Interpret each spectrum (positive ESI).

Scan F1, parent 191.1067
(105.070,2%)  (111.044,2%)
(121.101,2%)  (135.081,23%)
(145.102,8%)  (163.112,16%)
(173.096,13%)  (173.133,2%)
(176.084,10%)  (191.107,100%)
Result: Ion C12H15O2+, likely [M+H]+ of C12H14O2; structure open. Retention time: 5.2 min.
Peak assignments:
105.070: C8H9+ loss of C4H6O2
111.044: C6H7O2+ loss of C6H8
121.101: C9H13+ loss of C3H2O2
135.081: C9H11O+ loss of C3H4O
145.102: C11H13+ loss of CH2O2
163.112: C11H15O+ loss of CO
173.096: C12H13O+ loss of H2O
176.084: C11H12O2+•
191.107: C12H15O2+ precursor

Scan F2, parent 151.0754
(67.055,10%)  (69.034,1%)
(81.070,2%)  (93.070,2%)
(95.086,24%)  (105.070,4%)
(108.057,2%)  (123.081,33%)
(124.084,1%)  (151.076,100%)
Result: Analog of 4-Methylcatechol (Cc1ccc(O)c(O)c1); mass difference +26.0157, +C2H2. That gives C9H10O2 ([M+H]+). Suggests C2H2 more (two carbons and a double bond). The link is tentative. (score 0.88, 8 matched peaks). Retention time: 5.2 min.
Peak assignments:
67.055: C5H7+ loss of C4H4O2
69.034: C4H5O+ loss of C5H6O
81.070: C6H9+ loss of C3H2O2
93.070: C7H9+ loss of C2H2O2
95.086: C7H11+ loss of C2O2
105.070: C8H9+ loss of CH2O2
123.081: C8H11O+ loss of CO
151.076: C9H11O2+ precursor

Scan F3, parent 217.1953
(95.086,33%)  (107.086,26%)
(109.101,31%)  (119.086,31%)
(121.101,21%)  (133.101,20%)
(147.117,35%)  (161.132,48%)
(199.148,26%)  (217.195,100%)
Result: Ion formula C16H25+; adduct and structure open. Retention time: 5.3 min.
Peak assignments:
95.086: C7H11+
107.086: C8H11+
109.101: C8H13+
119.086: C9H11+ loss of C7H14
121.101: C9H13+ loss of C7H12
133.101: C10H13+ loss of C6H12
147.117: C11H15+ loss of C5H10
161.132: C12H17+ loss of C4H8
217.195: C16H25+ precursor

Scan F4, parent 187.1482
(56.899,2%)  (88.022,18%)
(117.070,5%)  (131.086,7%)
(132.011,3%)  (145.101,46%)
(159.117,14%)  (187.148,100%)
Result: Ion formula C14H19+; adduct and structure open. Retention time: 5.3 min.
Peak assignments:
117.070: C9H9+ loss of C5H10
131.086: C10H11+ loss of C4H8
145.101: C11H13+ loss of C3H6
159.117: C12H15+ loss of C2H4
187.148: C14H19+ precursor

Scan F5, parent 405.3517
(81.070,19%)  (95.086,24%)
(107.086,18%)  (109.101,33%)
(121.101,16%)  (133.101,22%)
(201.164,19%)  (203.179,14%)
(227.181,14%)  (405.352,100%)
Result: Ion formula C30H45+; adduct and structure open. Retention time: 5.3 min.
Peak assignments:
81.070: C6H9+
95.086: C7H11+
107.086: C8H11+
109.101: C8H13+
121.101: C9H13+
133.101: C10H13+
201.164: C15H21+
203.179: C15H23+
227.181: C17H23+
405.352: C30H45+ precursor

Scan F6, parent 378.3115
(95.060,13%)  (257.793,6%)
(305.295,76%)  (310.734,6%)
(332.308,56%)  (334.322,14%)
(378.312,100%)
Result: Ion C22H40N3O2+, likely [M+H]+ of C22H39N3O2; structure open. Likely class: Carboxylic acids and derivatives. Retention time: 5.3 min.
Peak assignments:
95.060: C5H7N2+
305.295: C20H37N2+ loss of C2H3NO2
332.308: C21H38N3+ loss of CH2O2
334.322: C21H40N3+ loss of CO2
378.312: C22H40N3O2+ precursor
Candidates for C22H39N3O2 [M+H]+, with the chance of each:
CCCCCCCCCCCCCCCC1NC(C(=O)O)Cc2[nH]cnc21 (in silico), p=0.19
not listed, p=0.81

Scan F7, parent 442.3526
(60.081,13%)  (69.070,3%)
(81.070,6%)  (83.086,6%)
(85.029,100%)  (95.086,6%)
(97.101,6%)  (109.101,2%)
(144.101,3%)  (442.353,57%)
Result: Level 3: CAR 18:1;O | C25H47NO5 | [M+H]+. Retention time: 5.3 min.
Peak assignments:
60.081: C3H10N+
81.070: C6H9+
83.086: C6H11+
85.029: C4H5O2+
95.086: C7H11+
97.101: C7H13+
442.353: C25H48NO5+ precursor

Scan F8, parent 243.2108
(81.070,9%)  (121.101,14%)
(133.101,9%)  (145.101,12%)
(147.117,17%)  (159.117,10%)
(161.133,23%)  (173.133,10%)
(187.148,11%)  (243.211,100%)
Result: Ion formula C18H27+; adduct and structure open. Retention time: 5.3 min.
Peak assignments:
81.070: C6H9+
121.101: C9H13+
133.101: C10H13+
145.101: C11H13+ loss of C7H14
147.117: C11H15+ loss of C7H12
159.117: C12H15+ loss of C6H12
161.133: C12H17+ loss of C6H10
173.133: C13H17+ loss of C5H10
187.148: C14H19+ loss of C4H8
243.211: C18H27+ precursor

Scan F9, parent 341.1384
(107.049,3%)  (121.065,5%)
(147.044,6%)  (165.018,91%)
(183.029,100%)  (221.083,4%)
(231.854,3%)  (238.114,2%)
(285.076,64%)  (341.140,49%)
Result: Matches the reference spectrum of 8-Prenylnaringenin. Formula C20H20O5, ion [M+H]+, structure CC(C)=CCc1c(O)cc(O)c2c1OC(c1ccc(O)cc1)CC2=O. (Flavonoids). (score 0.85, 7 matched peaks). Retention time: 5.3 min.
Peak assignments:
107.049: C7H7O+ hydroxybenzyl
121.065: C8H9O+
147.044: C9H7O2+
165.018: C8H5O4+
183.029: C8H7O5+
285.076: C16H13O5+ (*Cc1c(O)cc(O)c2c1OC(c1ccc(O)cc1)CC2=O)
341.140: C20H21O5+ precursor

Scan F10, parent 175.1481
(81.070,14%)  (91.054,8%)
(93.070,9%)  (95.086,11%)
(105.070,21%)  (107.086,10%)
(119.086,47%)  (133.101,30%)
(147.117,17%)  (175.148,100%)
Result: Ion formula C13H19+; adduct and structure open. Retention time: 5.4 min.
Peak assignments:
81.070: C6H9+ loss of C7H10
91.054: C7H7+ loss of C6H12
93.070: C7H9+ loss of C6H10
95.086: C7H11+ loss of C6H8
105.070: C8H9+ loss of C5H10
107.086: C8H11+ loss of C5H8
119.086: C9H11+ loss of C4H8
133.101: C10H13+ loss of C3H6
147.117: C11H15+ loss of C2H4
175.148: C13H19+ precursor

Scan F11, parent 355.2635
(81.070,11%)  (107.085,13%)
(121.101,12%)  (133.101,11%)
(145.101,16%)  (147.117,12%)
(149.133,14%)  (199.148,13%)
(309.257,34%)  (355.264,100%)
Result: Ion formula C24H35O2+; adduct and structure open. Likely class: Steroids and steroid derivatives. Retention time: 5.5 min.
Peak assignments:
81.070: C6H9+
107.085: C8H11+
121.101: C9H13+
133.101: C10H13+
145.101: C11H13+
147.117: C11H15+
149.133: C11H17+
199.148: C15H19+
309.257: C23H33+ loss of CH2O2
355.264: C24H35O2+ precursor

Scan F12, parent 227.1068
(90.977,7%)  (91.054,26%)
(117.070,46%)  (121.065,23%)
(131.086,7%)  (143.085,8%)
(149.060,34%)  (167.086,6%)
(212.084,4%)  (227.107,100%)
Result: Ion formula C15H15O2+; adduct and structure open. Retention time: 5.5 min.
Peak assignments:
91.054: C7H7+
117.070: C9H9+
121.065: C8H9O+
131.086: C10H11+ loss of C5H4O2
143.085: C11H11+ loss of C4H4O2
149.060: C9H9O2+ loss of C6H6
167.086: C13H11+ loss of C2H4O2
227.107: C15H15O2+ precursor

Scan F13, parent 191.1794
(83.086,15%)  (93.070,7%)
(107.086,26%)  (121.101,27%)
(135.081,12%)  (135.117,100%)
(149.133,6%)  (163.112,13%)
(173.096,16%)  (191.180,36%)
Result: Ion formula C14H23+; adduct and structure open. Retention time: 5.5 min.
Peak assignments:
83.086: C6H11+
93.070: C7H9+ loss of C7H14
107.086: C8H11+ loss of C6H12
121.101: C9H13+ loss of C5H10
135.117: C10H15+ loss of C4H8
149.133: C11H17+ loss of C3H6
191.180: C14H23+ precursor
Candidates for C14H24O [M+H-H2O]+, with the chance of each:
C=C(C)CC1(O)C2(C)CCC(C2)C1(C)C, p=0.08
2-methyl-4-(2,6,6-trimethylcyclohexen-1-yl)but-3-en-2-ol, CC1=C(C=CC(C)(C)O)C(C)(C)CCC1, p=0.06
3,7-dimethyldodeca-1,6,10-trien-3-ol, C=CC(C)(O)CCC=C(C)CCC=CC, p=0.03
not listed, p=0.83

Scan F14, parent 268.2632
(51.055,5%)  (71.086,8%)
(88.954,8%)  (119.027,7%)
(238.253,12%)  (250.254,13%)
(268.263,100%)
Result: Ion formula C17H34NO+; adduct and structure open. Retention time: 5.6 min.
Peak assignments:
71.086: C5H11+
238.253: C16H32N+ loss of CH2O
250.254: C17H32N+ loss of H2O
268.263: C17H34NO+ precursor
Candidates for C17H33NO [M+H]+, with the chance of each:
CCCCCCCCC1OCN2CC(CC)CCC12, p=0.10
CCCCCCCCCCC1OCN2CCCCC12, p=0.05
C=CCCCCCCCC1CCC(CCCCO)N1 (in silico), p=0.04
not listed, p=0.81

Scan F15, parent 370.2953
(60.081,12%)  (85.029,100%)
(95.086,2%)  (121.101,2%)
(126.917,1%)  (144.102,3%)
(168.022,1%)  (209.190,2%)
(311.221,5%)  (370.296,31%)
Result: CAR 14:1, C21H39NO4, [M+H]+; acylcarnitine by its class-specific fragments. The chain is known only by its carbons and double bonds. Retention time: 5.6 min.
Peak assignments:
60.081: C3H10N+
85.029: C4H5O2+
311.221: C18H31O4+ loss of C3H9N
370.296: C21H40NO4+ precursor

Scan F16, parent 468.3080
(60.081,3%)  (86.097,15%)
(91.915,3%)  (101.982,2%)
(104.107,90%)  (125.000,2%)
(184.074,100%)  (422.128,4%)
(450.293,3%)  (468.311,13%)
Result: lysophosphatidylcholine; LPC 14:0; C22H46NO7P; [M+H]+. Retention time: 5.6 min.
Peak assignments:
86.097: C5H12N+
104.107: C5H14NO+
184.074: C5H15NO4P+
468.311: C22H47NO7P+ precursor

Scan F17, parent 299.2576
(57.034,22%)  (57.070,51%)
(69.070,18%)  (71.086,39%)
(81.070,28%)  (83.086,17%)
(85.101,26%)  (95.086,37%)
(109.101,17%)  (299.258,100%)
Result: Ion formula C18H35O3+; adduct and structure open. Likely class: Glycerolipids. Retention time: 5.7 min.
Peak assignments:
57.034: C3H5O+
57.070: C4H9+
69.070: C5H9+
71.086: C5H11+
81.070: C6H9+
83.086: C6H11+
85.101: C6H13+
95.086: C7H11+
109.101: C8H13+
299.258: C18H35O3+ precursor

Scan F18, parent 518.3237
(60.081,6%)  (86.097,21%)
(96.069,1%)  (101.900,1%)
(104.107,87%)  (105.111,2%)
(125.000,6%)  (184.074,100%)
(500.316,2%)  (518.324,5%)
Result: lysophosphatidylcholine; LPC 18:3; C26H48NO7P; [M+H]+. Retention time: 5.7 min.
Peak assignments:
60.081: C3H10N+
86.097: C5H12N+
104.107: C5H14NO+
125.000: C2H6O4P+
184.074: C5H15NO4P+
518.324: C26H49NO7P+ precursor

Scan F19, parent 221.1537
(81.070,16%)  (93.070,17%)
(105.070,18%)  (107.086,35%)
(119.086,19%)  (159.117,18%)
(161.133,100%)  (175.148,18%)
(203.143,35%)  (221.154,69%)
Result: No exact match. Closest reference: Walleminone, C=C1CC(O)C(O)C(C)C(=O)CC2C1CC2(C)C ([M+H-H2O]+ 235.1693), shifted by -14.0157 (-CH2). That gives C14H21O2+. The formula is firmer than the structure. Retention time: 5.7 min.
Peak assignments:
81.070: C6H9+
93.070: C7H9+
105.070: C8H9+
107.086: C8H11+
119.086: C9H11+
159.117: C12H15+ loss of C2H6O2
161.133: C12H17+ loss of C2H4O2
175.148: C13H19+ loss of CH2O2
203.143: C14H19O+ loss of H2O
221.154: C14H21O2+ precursor

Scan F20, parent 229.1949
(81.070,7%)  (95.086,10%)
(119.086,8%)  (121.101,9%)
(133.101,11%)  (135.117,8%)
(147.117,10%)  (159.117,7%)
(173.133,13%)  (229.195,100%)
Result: Ion formula C17H25+; adduct and structure open. Retention time: 5.7 min.
Peak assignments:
81.070: C6H9+
95.086: C7H11+
119.086: C9H11+
121.101: C9H13+
133.101: C10H13+ loss of C7H12
135.117: C10H15+ loss of C7H10
147.117: C11H15+ loss of C6H10
159.117: C12H15+ loss of C5H10
173.133: C13H17+ loss of C4H8
229.195: C17H25+ precursor

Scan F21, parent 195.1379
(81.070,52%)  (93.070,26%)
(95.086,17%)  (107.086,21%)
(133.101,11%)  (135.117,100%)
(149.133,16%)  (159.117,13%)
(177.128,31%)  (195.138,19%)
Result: Ion C12H19O2+, likely [M+H]+ of C12H18O2; structure open. Likely class: Lactones. Retention time: 5.7 min.
Peak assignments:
81.070: C6H9+
93.070: C7H9+
95.086: C7H11+
107.086: C8H11+ loss of C4H8O2
133.101: C10H13+ loss of C2H6O2
135.117: C10H15+ loss of C2H4O2
149.133: C11H17+ loss of CH2O2
159.117: C12H15+ loss of 2 H2O
177.128: C12H17O+ loss of H2O
195.138: C12H19O2+ precursor

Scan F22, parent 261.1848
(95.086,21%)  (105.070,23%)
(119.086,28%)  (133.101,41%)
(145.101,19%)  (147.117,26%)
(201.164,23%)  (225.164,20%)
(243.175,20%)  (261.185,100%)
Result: Ion formula C17H25O2+; adduct and structure open. May be an in-source fragment. Retention time: 5.7 min.
Peak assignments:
95.086: C7H11+
105.070: C8H9+
119.086: C9H11+
133.101: C10H13+
145.101: C11H13+
147.117: C11H15+
201.164: C15H21+ loss of C2H4O2
225.164: C17H21+ loss of 2 H2O
243.175: C17H23O+ loss of H2O
261.185: C17H25O2+ precursor

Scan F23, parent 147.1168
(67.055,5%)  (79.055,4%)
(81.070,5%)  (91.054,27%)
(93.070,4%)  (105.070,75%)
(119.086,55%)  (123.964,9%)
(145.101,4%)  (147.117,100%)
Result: Ion formula C11H15+; adduct and structure open. May be an in-source fragment of F22. Retention time: 5.7 min.
Peak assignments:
67.055: C5H7+ loss of C6H8
79.055: C6H7+ loss of C5H8
81.070: C6H9+ loss of C5H6
91.054: C7H7+ loss of C4H8
93.070: C7H9+ loss of C4H6
105.070: C8H9+ loss of C3H6
119.086: C9H11+ loss of C2H4
147.117: C11H15+ precursor

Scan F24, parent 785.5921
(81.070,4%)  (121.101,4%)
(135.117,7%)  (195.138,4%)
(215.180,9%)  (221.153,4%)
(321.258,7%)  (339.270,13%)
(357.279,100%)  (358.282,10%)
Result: Ion formula C48H81O8+; adduct and structure open. Likely class: Steroids and steroid derivatives. Retention time: 5.8 min.
Peak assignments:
81.070: C6H9+
135.117: C10H15+
195.138: C12H19O2+
215.180: C16H23+
221.153: C14H21O2+
321.258: C24H33+
339.270: C24H35O+
357.279: C24H37O2+
Candidates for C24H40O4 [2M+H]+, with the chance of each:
ChenoDeoxyCholic acid, CC(CCC(=O)O)C1CCC2C3C(O)CC4CC(O)CCC4(C)C3CCC12C, p=0.30
Hyodeoxycholic acid, CC(CCC(=O)O)C1CCC2C3CC(O)C4CC(O)CCC4(C)C3CCC12C, p=0.06
not listed, p=0.64

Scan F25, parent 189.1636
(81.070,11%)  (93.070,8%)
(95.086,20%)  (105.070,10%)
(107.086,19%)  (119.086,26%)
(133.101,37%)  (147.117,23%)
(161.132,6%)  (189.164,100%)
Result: Ion formula C14H21+; adduct and structure open. Retention time: 5.8 min.
Peak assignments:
81.070: C6H9+
93.070: C7H9+ loss of C7H12
95.086: C7H11+ loss of C7H10
105.070: C8H9+ loss of C6H12
107.086: C8H11+ loss of C6H10
119.086: C9H11+ loss of C5H10
133.101: C10H13+ loss of C4H8
147.117: C11H15+ loss of C3H6
161.132: C12H17+ loss of C2H4
189.164: C14H21+ precursor

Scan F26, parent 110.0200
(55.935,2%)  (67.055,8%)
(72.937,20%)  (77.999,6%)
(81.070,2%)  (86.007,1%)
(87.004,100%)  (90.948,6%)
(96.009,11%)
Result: No confident match or formula. Retention time: 5.8 min.

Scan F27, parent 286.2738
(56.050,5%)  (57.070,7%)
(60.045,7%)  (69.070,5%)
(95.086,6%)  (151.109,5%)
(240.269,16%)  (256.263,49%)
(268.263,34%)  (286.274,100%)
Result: Ion C17H36NO2+, likely [M+H]+ of C17H35NO2; structure open. Retention time: 5.8 min.
Peak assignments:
56.050: C3H6N+
57.070: C4H9+
60.045: C2H6NO+
69.070: C5H9+
95.086: C7H11+
240.269: C16H34N+ loss of CH2O2
256.263: C16H34NO+ loss of CH2O
268.263: C17H34NO+ loss of H2O
286.274: C17H36NO2+ precursor
Candidates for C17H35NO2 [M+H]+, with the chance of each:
3-dehydro-15-methylhexadecasphinganine, CC(C)CCCCCCCCCCCC(=O)C(N)CO, p=0.14
2-amino-1-hydroxyheptadecan-3-one, CCCCCCCCCCCCCCC(=O)C(N)CO, p=0.04
not listed, p=0.82

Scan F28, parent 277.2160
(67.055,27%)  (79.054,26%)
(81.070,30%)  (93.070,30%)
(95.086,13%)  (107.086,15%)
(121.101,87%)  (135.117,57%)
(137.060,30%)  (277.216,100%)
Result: Ion formula C18H29O2+; adduct and structure open. Likely class: Fatty Acyls. Retention time: 5.8 min.
Peak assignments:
67.055: C5H7+
79.054: C6H7+
81.070: C6H9+
93.070: C7H9+
95.086: C7H11+
107.086: C8H11+
121.101: C9H13+
135.117: C10H15+
137.060: C8H9O2+
277.216: C18H29O2+ precursor

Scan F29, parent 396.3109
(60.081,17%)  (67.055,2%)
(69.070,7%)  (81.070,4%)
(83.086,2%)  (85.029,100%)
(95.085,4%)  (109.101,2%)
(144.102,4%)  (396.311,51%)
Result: Ion formula C23H42NO4+; adduct and structure open. Likely class: Fatty Acyls. Retention time: 5.9 min.
Peak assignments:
60.081: C3H10N+
69.070: C5H9+
85.029: C4H5O2+
95.085: C7H11+
396.311: C23H42NO4+ precursor

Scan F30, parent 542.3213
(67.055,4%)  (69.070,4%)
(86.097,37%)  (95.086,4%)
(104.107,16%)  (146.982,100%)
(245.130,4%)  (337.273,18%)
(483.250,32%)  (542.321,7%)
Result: Ion C26H50NNaO7P+, likely [M+Na]+ of C26H50NO7P; structure open. Likely class: Glycerophospholipids. Retention time: 5.9 min.
Peak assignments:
67.055: C5H7+
69.070: C5H9+
86.097: C5H12N+
95.086: C7H11+
104.107: C5H14NO+
146.982: C2H5NaO4P+
483.250: C23H41NaO7P+ loss of C3H9N
542.321: C26H50NNaO7P+ precursor

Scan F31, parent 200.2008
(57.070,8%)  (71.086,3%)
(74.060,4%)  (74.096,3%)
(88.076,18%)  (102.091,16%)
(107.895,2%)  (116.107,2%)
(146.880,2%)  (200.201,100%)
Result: Ion C12H26NO+, likely [M+H]+ of C12H25NO; structure open. Likely class: Fatty Acyls. Retention time: 6.0 min.
Peak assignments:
57.070: C4H9+
71.086: C5H11+
74.060: C3H8NO+
74.096: C4H12N+
88.076: C4H10NO+
102.091: C5H12NO+ loss of C7H14
116.107: C6H14NO+ loss of C6H12
200.201: C12H26NO+ precursor
Candidates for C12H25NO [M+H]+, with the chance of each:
Dodecanamide, CCCCCCCCCCCC(N)=O, p=0.38
N,N-Dimethyldecanamide, CCCCCCCCCC(=O)N(C)C, p=0.06
not listed, p=0.56

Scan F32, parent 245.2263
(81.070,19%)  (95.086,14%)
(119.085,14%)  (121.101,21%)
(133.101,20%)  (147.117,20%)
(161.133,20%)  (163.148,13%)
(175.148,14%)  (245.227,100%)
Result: Ion formula C18H29+; adduct and structure open. Retention time: 6.0 min.
Peak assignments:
81.070: C6H9+
95.086: C7H11+
119.085: C9H11+
121.101: C9H13+
133.101: C10H13+
147.117: C11H15+ loss of C7H14
161.133: C12H17+ loss of C6H12
163.148: C12H19+ loss of C6H10
175.148: C13H19+ loss of C5H10
245.227: C18H29+ precursor

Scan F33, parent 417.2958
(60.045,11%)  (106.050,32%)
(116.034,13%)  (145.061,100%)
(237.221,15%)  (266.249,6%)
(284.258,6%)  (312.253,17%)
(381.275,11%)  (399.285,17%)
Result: Ion C21H41N2O6+, likely [M+H]+ of C21H40N2O6; structure open. Likely class: Carboxylic acids and derivatives. Retention time: 6.0 min.
Peak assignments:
60.045: C2H6NO+
106.050: C3H8NO3+
116.034: C4H6NO3+
145.061: C5H9N2O3+
237.221: C16H29O+
266.249: C17H32NO+
284.258: C17H34NO2+
312.253: C18H34NO3+
381.275: C21H37N2O4+ loss of 2 H2O
399.285: C21H39N2O5+ loss of H2O
Candidates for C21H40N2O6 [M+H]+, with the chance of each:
CCCCCCCCCCCCCC(O)CC(=O)NCC(=O)NC(CO)C(=O)O (in silico), p=0.15
CC(C)CCCCCCCCCCC(O)CC(=O)NCC(=O)NC(CO)C(=O)O (in silico), p=0.06
not listed, p=0.79

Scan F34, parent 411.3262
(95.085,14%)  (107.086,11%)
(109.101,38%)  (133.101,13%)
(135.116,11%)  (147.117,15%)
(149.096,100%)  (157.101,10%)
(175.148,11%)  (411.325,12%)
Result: Ion formula C28H43O2+; adduct and structure open. Retention time: 6.1 min.
Peak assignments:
95.085: C7H11+
107.086: C8H11+
109.101: C8H13+
133.101: C10H13+
135.116: C10H15+
147.117: C11H15+
149.096: C10H13O+
157.101: C12H13+
175.148: C13H19+
411.325: C28H43O2+ precursor

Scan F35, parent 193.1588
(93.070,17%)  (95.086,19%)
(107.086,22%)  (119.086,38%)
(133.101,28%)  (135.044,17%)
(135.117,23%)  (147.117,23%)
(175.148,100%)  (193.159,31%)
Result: Ion formula C13H21O+; adduct and structure open. Retention time: 6.1 min.
Peak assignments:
93.070: C7H9+
95.086: C7H11+ loss of C6H10O
107.086: C8H11+ loss of C5H10O
119.086: C9H11+ loss of C4H10O
133.101: C10H13+ loss of C3H8O
135.117: C10H15+ loss of C3H6O
147.117: C11H15+ loss of C2H6O
175.148: C13H19+ loss of H2O
193.159: C13H21O+ precursor

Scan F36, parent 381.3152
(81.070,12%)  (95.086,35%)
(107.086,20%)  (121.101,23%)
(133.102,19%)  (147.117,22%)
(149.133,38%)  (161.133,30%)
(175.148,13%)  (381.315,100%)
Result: Ion formula C27H41O+; adduct and structure open. Retention time: 6.1 min.
Peak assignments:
81.070: C6H9+
95.086: C7H11+
107.086: C8H11+
121.101: C9H13+
133.102: C10H13+
147.117: C11H15+
149.133: C11H17+
161.133: C12H17+
175.148: C13H19+
381.315: C27H41O+ precursor

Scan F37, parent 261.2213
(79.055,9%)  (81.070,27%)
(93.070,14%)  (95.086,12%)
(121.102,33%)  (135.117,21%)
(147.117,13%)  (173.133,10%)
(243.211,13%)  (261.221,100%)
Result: Ion formula C18H29O+; adduct and structure open. Retention time: 6.2 min.
Peak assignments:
79.055: C6H7+
81.070: C6H9+
93.070: C7H9+
95.086: C7H11+
121.102: C9H13+
135.117: C10H15+
147.117: C11H15+
173.133: C13H17+ loss of C5H12O
243.211: C18H27+ loss of H2O
261.221: C18H29O+ precursor

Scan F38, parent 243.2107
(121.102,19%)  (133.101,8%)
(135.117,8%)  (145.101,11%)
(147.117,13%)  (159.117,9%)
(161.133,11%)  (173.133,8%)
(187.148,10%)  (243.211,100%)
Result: Ion formula C18H27+; adduct and structure open. Retention time: 6.2 min.
Peak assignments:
121.102: C9H13+
133.101: C10H13+
135.117: C10H15+
145.101: C11H13+ loss of C7H14
147.117: C11H15+ loss of C7H12
159.117: C12H15+ loss of C6H12
161.133: C12H17+ loss of C6H10
173.133: C13H17+ loss of C5H10
187.148: C14H19+ loss of C4H8
243.211: C18H27+ precursor

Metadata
Source: Mus musculus
Mass spectrometer: Q Exactive
Material: feces
Strain: C57BL/6N
Time: day 62
Social defeat: SHC
Treatment: vehicle (borate-buffered saline)
Setting: chronic disruption of rhythms
Method: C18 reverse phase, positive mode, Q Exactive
Latitude and longitude as deposited: 40.10 N, 107.25 W
Title: ONR Primary - Stool
